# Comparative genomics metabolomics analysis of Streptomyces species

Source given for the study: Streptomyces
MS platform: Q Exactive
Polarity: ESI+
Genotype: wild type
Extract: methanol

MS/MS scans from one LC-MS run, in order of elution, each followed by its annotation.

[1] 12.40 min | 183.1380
71.0498:0.07 "C4H7O+"
72.9379:0.05
73.0655:0.05 "C4H9O+"
79.0549:0.16 "C6H7+"
81.0342:0.05 "C5H5O+"
81.0705:0.84 "C6H9+"
83.0498:0.26 "C5H7O+"
85.0654:0.13 "C5H9O+ (loss of C6H10O)"
91.0547:0.20 "C7H7+ (loss of C4H12O2)"
93.0704:0.14 "C7H9+ (loss of C4H10O2)"
95.0496:0.16 "C6H7O+ (loss of C5H12O)"
95.0860:0.23 "C7H11+ (loss of C4H8O2)"
97.0289:0.06 "C5H5O2+ (loss of C6H14)"
105.0703:0.32 "C8H9+ (loss of C3H10O2)"
107.0859:0.30 "C8H11+ (loss of C3H8O2)"
109.0650:0.10 "C7H9O+ (loss of C4H10O)"
109.1015:1.00 "C8H13+ (loss of C3H6O2)"
111.0444:0.21 "C6H7O2+ (loss of C5H12)"
113.9640:0.25
118.9677:0.16
123.0441:0.05
123.0808:0.16 "C8H11O+ (loss of C3H8O)"
123.1170:0.30 "C9H15+ (loss of C2H4O2)"
129.0547:0.06
131.9744:0.10
133.1013:0.34 "C10H13+ (loss of CH6O2)"
151.1119:0.20 "C10H15O+ (loss of CH4O)"
155.0852:0.08
Which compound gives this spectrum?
Ion C11H19O2+, likely [M+H]+ of C11H18O2; structure open. Confidence 0.86.

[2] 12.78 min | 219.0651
81.0705:0.06
91.0548:0.09 "C7H7+"
93.0704:0.06
95.0860:0.08
105.0703:0.13 "C8H9+"
107.0860:0.06
109.1016:0.08
115.0546:0.06 "C9H7+"
117.0702:0.12 "C9H9+"
119.0858:0.06 "C9H11+ (loss of C3O4)"
120.0810:0.11
121.0652:0.07 "C8H9O+ (loss of C4H2O3)"
121.1014:0.06
131.0857:0.06 "C10H11+ (loss of C2O4)"
133.1014:0.06
135.0806:0.10 "C9H11O+ (loss of C3O3)"
145.0649:0.20 "C10H9O+ (loss of C2H2O3)"
145.1013:0.08
159.1169:0.08
161.1328:0.05
163.0390:0.13 "C9H7O3+ (loss of C3H4O)"
163.0754:0.28 "C10H11O2+ (loss of C2O2)"
173.0597:0.38 "C11H9O2+ (loss of CH2O2)"
177.0182:0.10 "C9H5O4+ (loss of C3H6)"
191.0702:0.32 "C11H11O3+ (loss of CO)"
201.0547:0.29 "C12H9O3+ (loss of H2O)"
201.1640:0.09
219.0652:1.00 "C12H11O4+ precursor"
What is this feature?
Level 4: C12H11O4+.

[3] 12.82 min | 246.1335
70.0658:0.11 "C4H8N+"
71.0692:0.03
71.0862:0.13 "C5H11+"
84.0449:0.03
86.0970:0.09 "C5H12N+"
91.0548:0.03
98.0604:0.06 "C5H8NO+"
99.0807:0.06 "C6H11O+"
102.0555:0.06 "C4H8NO2+"
105.0702:0.03
115.0391:0.06 "C5H7O3+"
119.0862:0.03
120.0810:0.14 "C8H10N+"
120.0892:0.03
121.0845:0.13
130.0500:1.00 "C5H8NO3+"
144.0804:0.02
148.0604:0.16 "C5H10NO4+ (loss of C6H10O)"
161.0599:0.02
162.0632:0.04
172.0752:0.02
186.0916:0.04
190.0582:0.02
200.0712:0.03
218.0802:0.05
228.0704:0.02
246.1329:0.18 "C11H20NO5+ precursor"
What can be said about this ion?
Ion C11H20NO5+, likely [M+H]+ of C11H19NO5; structure open. Class: Carboxylic acids and derivatives. Confidence 0.96.

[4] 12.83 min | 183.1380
71.0134:0.08 "C3H3O2+"
71.0500:0.08 "C4H7O+"
72.9378:0.08
79.0548:0.19 "C6H7+"
81.0705:0.99 "C6H9+"
83.0498:0.30 "C5H7O+"
85.0654:0.20 "C5H9O+ (loss of C6H10O)"
91.0548:0.27 "C7H7+ (loss of C4H12O2)"
93.0704:0.20 "C7H9+ (loss of C4H10O2)"
95.0496:0.13 "C6H7O+ (loss of C5H12O)"
95.0859:0.26 "C7H11+ (loss of C4H8O2)"
105.0703:0.37 "C8H9+ (loss of C3H10O2)"
107.0859:0.33 "C8H11+ (loss of C3H8O2)"
109.0652:0.12 "C7H9O+ (loss of C4H10O)"
109.1016:1.00 "C8H13+ (loss of C3H6O2)"
111.0445:0.20 "C6H7O2+ (loss of C5H12)"
113.9640:0.32
118.9676:0.27
123.0443:0.07
123.0806:0.17 "C8H11O+ (loss of C3H8O)"
123.1171:0.36 "C9H15+ (loss of C2H4O2)"
131.9745:0.14
133.1013:0.48 "C10H13+ (loss of CH6O2)"
141.9836:0.07
151.1120:0.26 "C10H15O+ (loss of CH4O)"
155.0846:0.12
168.0936:0.07
183.1362:0.13
What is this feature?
Ion C11H19O2+, likely [M+H]+ of C11H18O2; structure open. Confidence 0.87.

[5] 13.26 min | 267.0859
81.0705:0.16 "C6H9+"
83.0860:0.08 "C6H11+"
91.0547:0.09 "C7H7+"
93.0704:0.10 "C7H9+"
95.0860:0.18 "C7H11+"
98.9846:0.42
105.0703:0.12 "C8H9+"
107.0859:0.08 "C8H11+"
137.0597:0.15 "C8H9O2+"
147.0803:0.11 "C10H11O+"
149.0596:0.24 "C9H9O2+"
160.0519:0.16 "C10H8O2+•"
161.0597:0.10 "C10H9O2+"
163.0756:0.15 "C10H11O2+"
175.0755:0.48 "C11H11O2+ (loss of C2H4O4)"
177.0547:0.82 "C10H9O3+ (loss of C3H6O3)"
189.0549:0.10 "C11H9O3+ (loss of C2H6O3)"
191.0702:0.14 "C11H11O3+ (loss of C2H4O3)"
201.0550:0.12 "C12H9O3+ (loss of CH6O3)"
203.0703:0.77 "C12H11O3+ (loss of CH2O2 + H2O)"
205.0496:0.18 "C11H9O4+ (loss of C2H6O2)"
207.0653:0.50 "C11H11O4+ (loss of C2H4O2)"
219.0652:0.93 "C12H11O4+ (loss of CH4O2)"
222.0914:0.08
231.0652:1.00 "C13H11O4+ (loss of 2 H2O)"
249.0756:0.86 "C13H13O5+ (loss of H2O)"
250.0859:0.13
267.0858:0.20 "C13H15O6+ precursor"
Annotation?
Ion C13H15O6+, likely [M+H]+ of C13H14O6; structure open. Confidence 0.86.

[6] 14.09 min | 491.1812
70.0658:0.04 "C4H8N+"
98.0605:0.14 "C5H8NO+"
122.0603:0.02
125.0236:0.07 "C6H5O3+"
136.0759:0.04 "C8H10NO+"
140.0706:0.17 "C7H10NO2+"
143.0341:0.02
160.0758:0.57 "C10H10NO+"
164.0706:0.05 "C9H10NO2+"
182.0813:0.54 "C9H12NO3+"
184.0758:0.07 "C12H10NO+"
185.0838:0.02
192.0654:0.03
210.0915:0.05 "C14H12NO+"
225.1148:0.07
226.1226:0.24 "C15H16NO+"
366.1575:1.00 "C21H22N2O4+•"
491.1812:0.32 "C27H27N2O7+ precursor"
Which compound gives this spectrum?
Ion formula C27H27N2O7+; adduct and structure open. Confidence 0.95.

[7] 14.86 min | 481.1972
70.0660:0.07 "C4H8N+"
81.0705:0.05 "C6H9+"
83.0501:0.06 "C5H7O+"
98.0605:0.22 "C5H8NO+"
125.0240:0.09 "C6H5O3+"
136.0766:0.05 "C8H10NO+"
140.0705:0.23 "C7H10NO2+"
143.0344:0.08 "C6H7O4+"
164.0714:0.05 "C9H10NO2+"
172.0778:0.04
182.0813:1.00 "C9H12NO3+"
196.1119:0.07 "C14H14N+"
208.1138:0.04
222.1282:0.08 "C16H16N+"
239.2652:0.03
251.1195:0.04 "C16H15N2O+"
278.1548:0.12 "C19H20NO+"
296.1645:0.04
349.1532:0.19 "C18H23NO6+•"
363.1703:0.09 "C22H23N2O3+"
392.1615:0.09
401.1864:0.04 "C25H25N2O3+ (loss of CH4O4)"
417.1812:0.05 "C25H25N2O4+ (loss of CH2O2 + H2O)"
419.1969:0.06 "C25H27N2O4+ (loss of CH2O3)"
435.1930:0.06 "C25H27N2O5+ (loss of CH2O2)"
What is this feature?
Ion C26H29N2O7+, likely [M+H]+ of C26H28N2O7; structure open. Confidence 0.77.

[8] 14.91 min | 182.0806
70.0659:0.64 "C4H8N+"
72.0816:0.08
77.9728:0.03
83.0497:0.14 "C5H7O+ (loss of C4H5NO2)"
97.0287:0.04 "C5H5O2+ (loss of C4H7NO)"
98.0605:0.78 "C5H8NO+ (loss of C4H4O2)"
108.0809:0.07 "C7H10N+ (loss of C2H2O3)"
111.0443:0.17 "C6H7O2+ (loss of C3H5NO)"
123.0892:0.03
125.0234:0.28 "C6H5O3+ (loss of C3H7N)"
125.0592:0.03
136.0759:0.28 "C8H10NO+ (loss of CH2O2)"
140.0706:1.00 "C7H10NO2+ (loss of C2H2O)"
140.9343:0.03
143.0340:0.58
154.0497:0.05 "C7H8NO3+ (loss of C2H4)"
154.0646:0.02
164.0162:0.09
164.0708:0.23 "C9H10NO2+ (loss of H2O)"
167.0730:0.05
176.8047:0.03
182.0814:0.96 "C9H12NO3+ precursor"
Identity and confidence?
Ion formula C9H12NO3+; adduct and structure open. Confidence 0.99.

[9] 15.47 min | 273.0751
91.0548:0.38 "C7H7+"
99.0083:0.13 "C4H3O3+"
105.0704:0.09 "C8H9+"
107.0132:0.19
115.0551:0.07 "C9H7+"
117.0701:0.21 "C9H9+"
119.0859:0.86
127.0028:0.18 "C5H3O4+"
128.0622:0.09
129.0700:0.16 "C10H9+"
131.0862:0.07
135.0080:0.08
145.0132:1.00 "C5H5O5+"
145.0649:0.43 "C10H9O+"
147.0805:0.88
159.0803:0.29 "C11H11O+"
169.0646:0.16 "C12H9O+"
171.0803:0.13 "C12H11O+"
173.0605:0.08 "C11H9O2+"
185.0602:0.07 "C12H9O2+ (loss of C3H4O3)"
187.0757:0.12 "C12H11O2+ (loss of C3H2O3)"
197.0595:0.12 "C13H9O2+ (loss of C2H4O3)"
199.0749:0.15 "C13H11O2+ (loss of C2H2O3)"
227.0705:0.16 "C14H11O3+ (loss of CH2O2)"
232.0626:0.08
245.0819:0.07 "C14H13O4+ (loss of CO)"
255.0651:0.31 "C15H11O4+ (loss of H2O)"
273.0759:0.24 "C15H13O5+ precursor"
Annotation?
Ion formula C15H13O5+; adduct and structure open. Confidence 0.99.

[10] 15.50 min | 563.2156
70.0658:0.09 "C4H8N+"
83.0497:0.02
98.0605:0.22 "C5H8NO+"
125.0235:0.09 "C6H5O3+"
136.0757:0.07 "C8H10NO+"
140.0706:0.29 "C7H10NO2+"
143.0339:0.10 "C6H7O4+"
156.0807:0.02
164.0705:0.08 "C9H10NO2+"
182.0812:1.00 "C9H12NO3+"
184.0757:0.45 "C12H10NO+"
185.0836:0.03
196.1121:0.09 "C14H14N+"
337.1543:0.02
365.1497:0.09
Which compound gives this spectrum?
C27H28FN8O5+ fits the precursor and fragments; [M+H]+ of C27H27FN8O5. Structure not assigned.

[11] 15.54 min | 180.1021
70.0658:0.74 "C4H8N+"
72.0815:0.14 "C4H10N+"
80.0501:0.14 "C5H6N+"
83.0498:0.32 "C5H7O+ (loss of C5H7NO)"
95.0495:0.11 "C6H7O+ (loss of C4H7NO)"
98.0605:0.69 "C5H8NO+ (loss of C5H6O)"
108.0811:0.13 "C7H10N+ (loss of C3H4O2)"
111.0445:0.45 "C6H7O2+ (loss of C4H7N)"
112.9671:0.55
116.9723:0.39
117.9461:0.12
117.9690:0.23
119.0494:0.10 "C8H7O+ (loss of C2H7NO)"
123.0444:0.10 "C7H7O2+ (loss of C3H7N)"
125.0235:0.27
130.9775:0.16
136.0393:0.13 "C7H6NO2+ (loss of C3H8)"
136.0758:0.64 "C8H10NO+ (loss of C2H4O)"
136.1121:0.11 "C9H14N+ (loss of CO2)"
139.9880:0.33
140.0707:1.00 "C7H10NO2+ (loss of C3H4)"
141.0547:0.12
143.0340:0.62
154.0499:0.44
154.0859:0.10 "C8H12NO2+ (loss of C2H2)"
158.9728:0.13
164.0160:0.17
164.0704:0.26 "C9H10NO2+ (loss of CH4)"
What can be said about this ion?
Ion C10H14NO2+, likely [M+H]+ of C10H13NO2; structure open. Confidence 0.91.

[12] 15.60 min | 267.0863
98.9846:0.15
105.0704:0.05 "C8H9+"
115.0543:0.07 "C9H7+"
125.0237:0.09 "C6H5O3+"
133.0648:0.06 "C9H9O+"
137.0598:0.13 "C8H9O2+"
145.0650:0.05 "C10H9O+"
147.0802:0.07 "C10H11O+"
149.0598:0.24 "C9H9O2+"
160.0518:0.14 "C10H8O2+•"
161.0597:0.11 "C10H9O2+"
163.0754:0.16 "C10H11O2+"
175.0754:0.53 "C11H11O2+ (loss of C2H4O4)"
177.0547:0.91 "C10H9O3+ (loss of C3H6O3)"
189.0547:0.11 "C11H9O3+ (loss of C2H6O3)"
191.0703:0.17 "C11H11O3+ (loss of C2H4O3)"
201.0541:0.11
203.0699:0.77 "C12H11O3+ (loss of CH2O2 + H2O)"
205.0497:0.18 "C11H9O4+ (loss of C2H6O2)"
207.0653:0.56 "C11H11O4+ (loss of C2H4O2)"
216.0414:0.06
219.0652:1.00 "C12H11O4+ (loss of CH4O2)"
221.0917:0.07
222.0910:0.08
231.0652:0.95 "C13H11O4+ (loss of 2 H2O)"
249.0757:0.84 "C13H13O5+ (loss of H2O)"
250.0860:0.20
267.0862:0.24 "C13H15O6+ precursor"
Which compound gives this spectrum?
Ion formula C13H15O6+; adduct and structure open. Confidence 1.00.

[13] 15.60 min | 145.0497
71.0498:0.25 "C4H7O+ (loss of C2H2O3)"
78.9976:0.03
81.0149:0.02
81.0341:0.12 "C5H5O+ (loss of CH2O2 + H2O)"
84.0450:0.04
85.0290:0.08 "C4H5O2+ (loss of C2H4O2)"
85.0483:0.08
87.0082:0.03
97.0081:0.09
99.0445:1.00 "C5H7O2+ (loss of CH2O2)"
104.0091:0.02
115.0546:0.02
117.0699:0.03
121.9664:0.06
122.0195:0.68
127.0391:0.20 "C6H7O3+ (loss of H2O)"
145.0496:0.18 "C6H9O4+ precursor"
Which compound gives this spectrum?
Ion formula C6H9O4+; adduct and structure open. Confidence 1.00.

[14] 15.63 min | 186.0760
70.0658:0.12 "C4H8N+"
75.9360:0.10
84.0450:0.31 "C4H6NO+"
84.0814:0.12 "C5H10N+"
85.0290:0.67 "C4H5O2+"
86.0971:0.11 "C5H12N+ (loss of C3O4)"
98.0604:0.15 "C5H8NO+ (loss of C3H4O3)"
99.0444:0.12 "C5H7O2+ (loss of C3H5NO2)"
100.9675:0.09
112.0219:0.21
112.0760:0.08 "C6H10NO+ (loss of C2H2O3)"
114.0553:1.00 "C5H8NO2+ (loss of C3H4O2)"
115.9543:0.10
116.9623:0.17
126.0552:0.61 "C6H8NO2+ (loss of C2H4O2)"
126.0916:0.11
127.0396:0.09 "C6H7O3+ (loss of C2H5NO)"
132.9570:0.13
133.9646:0.12
134.9724:0.11
138.0549:0.14 "C7H8NO2+ (loss of CH4O2)"
140.0165:0.14
140.0706:0.10 "C7H10NO2+ (loss of CH2O2)"
140.1072:0.09
140.1434:0.37
144.0653:0.15 "C6H10NO3+ (loss of C2H2O)"
144.1017:0.10
186.0760:0.32 "C8H12NO4+ precursor"
Identity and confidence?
Ion formula C8H12NO4+; adduct and structure open. Confidence 1.00.

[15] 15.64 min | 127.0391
71.0498:0.03
81.0341:0.52 "C5H5O+ (loss of CH2O2)"
85.0514:0.04
99.0445:0.03
109.0287:1.00 "C6H5O2+ (loss of H2O)"
127.0391:0.67 "C6H7O3+ precursor"
Annotation?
Ion formula C6H7O3+; adduct and structure open. May be an in-source fragment. Confidence 1.00.

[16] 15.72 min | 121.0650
76.9988:0.02
77.0392:0.04 "C6H5+ (loss of C2H4O)"
79.0220:0.02
79.0548:0.02 "C6H7+ (loss of C2H2O)"
86.0042:0.03
91.0548:0.48 "C7H7+ (loss of CH2O)"
93.0704:0.61 "C7H9+ (loss of CO)"
95.0496:0.30 "C6H7O+ (loss of C2H2)"
103.0546:0.52 "C8H7+ (loss of H2O)"
104.0577:0.01
105.0451:0.02
105.0702:0.02
121.0650:1.00 "C8H9O+ precursor"
What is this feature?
Ion formula C8H9O+; adduct and structure open. Confidence 1.00.

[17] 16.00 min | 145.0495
71.0498:0.23 "C4H7O+ (loss of C2H2O3)"
81.0341:0.09 "C5H5O+ (loss of CH2O2 + H2O)"
84.0450:0.04
85.0290:0.06 "C4H5O2+ (loss of C2H4O2)"
85.0483:0.09
97.0081:0.06
99.0445:1.00 "C5H7O2+ (loss of CH2O2)"
122.0195:0.38
127.0391:0.18 "C6H7O3+ (loss of H2O)"
145.0495:0.13 "C6H9O4+ precursor"
What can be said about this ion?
Ion formula C6H9O4+; adduct and structure open. Confidence 1.00.
